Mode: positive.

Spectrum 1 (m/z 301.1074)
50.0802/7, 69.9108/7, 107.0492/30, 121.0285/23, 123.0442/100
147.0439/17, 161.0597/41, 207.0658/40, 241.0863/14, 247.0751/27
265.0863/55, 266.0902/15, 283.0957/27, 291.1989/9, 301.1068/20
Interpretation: Ion C17H17O5+, likely [M+H]+ of C17H16O5; structure open. Eluted at 179 s.
Peak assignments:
107.0492 C7H7O+
121.0285 C7H5O2+
123.0442 C7H7O2+
147.0439 C9H7O2+
161.0597 C10H9O2+
207.0658 C11H11O4+ (loss of C6H6O)
241.0863 C15H13O3+ (loss of C2H4O2)
247.0751 C17H11O2+ (loss of 3 H2O)
265.0863 C17H13O3+ (loss of 2 H2O)
301.1068 C17H17O5+ precursor

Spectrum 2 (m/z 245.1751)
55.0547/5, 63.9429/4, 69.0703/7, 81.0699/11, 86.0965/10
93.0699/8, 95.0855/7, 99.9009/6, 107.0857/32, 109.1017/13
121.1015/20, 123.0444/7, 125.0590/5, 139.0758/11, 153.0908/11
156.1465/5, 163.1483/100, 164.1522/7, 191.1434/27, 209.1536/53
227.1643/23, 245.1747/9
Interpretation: Ion C13H25O4+, likely [M+H]+ of C13H24O4; structure open. Eluted at 182 s.
Peak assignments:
55.0547 C4H7+
69.0703 C5H9+
81.0699 C6H9+
93.0699 C7H9+
95.0855 C7H11+
107.0857 C8H11+
109.1017 C8H13+
121.1015 C9H13+
123.0444 C7H7O2+
125.0590 C7H9O2+
163.1483 C12H19+ (loss of CH6O4)
191.1434 C13H19O+ (loss of 3 H2O)
209.1536 C13H21O2+ (loss of 2 H2O)
227.1643 C13H23O3+ (loss of H2O)
245.1747 C13H25O4+ precursor

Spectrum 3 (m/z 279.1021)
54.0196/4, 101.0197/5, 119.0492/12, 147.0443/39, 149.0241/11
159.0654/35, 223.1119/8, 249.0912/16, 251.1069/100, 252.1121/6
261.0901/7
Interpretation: The ion is C18H15O3+. Eluted at 174 s.
Peak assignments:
119.0492 C8H7O+
147.0443 C9H7O2+
149.0241 C8H5O3+
223.1119 C16H15O+ (loss of C2O2)
249.0912 C17H13O2+ (loss of CH2O)
251.1069 C17H15O2+ (loss of CO)

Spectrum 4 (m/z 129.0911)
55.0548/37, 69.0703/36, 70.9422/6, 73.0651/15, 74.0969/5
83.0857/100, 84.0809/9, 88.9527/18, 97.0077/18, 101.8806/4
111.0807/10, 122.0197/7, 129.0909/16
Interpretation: Ion C7H13O2+, likely [M+H]+ of C7H12O2; structure open. Eluted at 152 s.
Peak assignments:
55.0548 C4H7+ (loss of C3H6O2)
69.0703 C5H9+ (loss of C2H4O2)
73.0651 C4H9O+ (loss of C3H4O)
83.0857 C6H11+ (loss of CH2O2)
111.0807 C7H11O+ (loss of H2O)
129.0909 C7H13O2+ precursor

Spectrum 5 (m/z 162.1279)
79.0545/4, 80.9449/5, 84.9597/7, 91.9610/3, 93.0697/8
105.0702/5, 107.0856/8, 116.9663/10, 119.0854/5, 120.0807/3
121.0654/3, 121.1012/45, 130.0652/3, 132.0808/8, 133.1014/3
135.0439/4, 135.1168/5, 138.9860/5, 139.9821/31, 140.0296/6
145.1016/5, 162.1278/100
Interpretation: The ion is C11H16N+. Eluted at 154 s.
Peak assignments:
79.0545 C6H7+ (loss of C5H9N)
93.0697 C7H9+ (loss of C4H7N)
105.0702 C8H9+ (loss of C3H7N)
107.0856 C8H11+ (loss of C3H5N)
119.0854 C9H11+ (loss of C2H5N)
120.0807 C8H10N+ (loss of C3H6)
121.1012 C9H13+ (loss of C2H3N)
132.0808 C9H10N+ (loss of C2H6)
133.1014 C10H13+ (loss of CH3N)
135.1168 C10H15+ (loss of HCN)
145.1016 C11H13+ (loss of NH3)
162.1278 C11H16N+ precursor

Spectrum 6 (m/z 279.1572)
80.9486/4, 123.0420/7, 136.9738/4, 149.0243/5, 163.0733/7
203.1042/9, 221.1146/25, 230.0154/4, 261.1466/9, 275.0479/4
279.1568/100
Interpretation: The ion is C14H24NaO4+. Eluted at 237 s.
Peak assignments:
123.0420 C5H8NaO2+
163.0733 C8H12NaO2+
203.1042 C11H16NaO2+ (loss of C3H8O2)
221.1146 C11H18NaO3+ (loss of C3H6O)
261.1466 C14H22NaO3+ (loss of H2O)
279.1568 C14H24NaO4+ precursor

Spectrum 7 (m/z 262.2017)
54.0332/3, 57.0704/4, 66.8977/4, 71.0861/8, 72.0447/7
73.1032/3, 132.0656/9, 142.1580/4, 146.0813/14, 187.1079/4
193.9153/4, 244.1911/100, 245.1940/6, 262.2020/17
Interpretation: Ion C13H28NO4+, likely [M+H]+ of C13H27NO4; structure open. Eluted at 179 s.
Peak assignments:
57.0704 C4H9+
71.0861 C5H11+
72.0447 C3H6NO+
132.0656 C5H10NO3+
146.0813 C6H12NO3+
244.1911 C13H26NO3+ (loss of H2O)
262.2020 C13H28NO4+ precursor

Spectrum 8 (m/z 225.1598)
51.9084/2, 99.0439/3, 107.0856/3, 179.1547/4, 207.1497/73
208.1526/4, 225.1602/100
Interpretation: Ion C12H21N2O2+, likely [M+H]+ of C12H20N2O2; structure open. Eluted at 145 s.
Peak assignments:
99.0439 C5H7O2+
107.0856 C8H11+
179.1547 C11H19N2+ (loss of CH2O2)
207.1497 C12H19N2O+ (loss of H2O)
225.1602 C12H21N2O2+ precursor
Structure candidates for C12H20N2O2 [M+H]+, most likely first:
8-(1-methylimidazol-2-yl)octanoic acid, Cn1ccnc1CCCCCCCC(=O)O 0.16
other 0.84

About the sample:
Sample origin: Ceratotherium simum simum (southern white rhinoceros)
Mass spectrometer: Q Exactive
Sample: latitude and longitude as deposited: 32.88 N, 117.23 W; setting: zoo; sex: female; extract: methanol-water (1:1); health: healthy; method: C18 reverse phase, positive ESI, Q Exactive; material: feces
Data set: SD Zoo - Rhino fecal samples 2019
Repository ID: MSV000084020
